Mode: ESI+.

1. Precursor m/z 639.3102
TOP (60-100%):
511.2511 [C22H35N6O8+]
HIGH (25-60%):
171.0764 [C7H11N2O3+] 173.0922 [C7H13N2O3+] 339.1662 341.1820 396.1878
MID (5-25%):
86.0606 [C4H8NO+] 116.0709 [C5H10NO2+] 127.0868 [C6H11N2O+] 141.1022 [C7H13N2O+] 143.0815 [C6H11N2O2+] 155.0815 [C7H11N2O2+] 169.0972 [C8H13N2O2+] 224.1028 [C10H14N3O3+] 226.1186 [C10H16N3O3+] 254.1133 [C11H16N3O4+] 268.1291 [C12H18N3O4+] 311.1712 368.1930 467.2251 [C20H31N6O7+] 524.2467 [C22H34N7O8+] 639.3116 [precursor]
Likely formula C27H42N8O10 ([M+H]+, ion C27H43N8O10+). Likely class: Polypeptides. Retention time: 66 s.

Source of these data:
Species: Alteromonas
Acquired on: Q Exactive
Sample metadata: extract: PPL SPE, acidified to pH 2; genotype: wild type; medium: iron-free medium; method: native ESI with post-column iron addition
Project: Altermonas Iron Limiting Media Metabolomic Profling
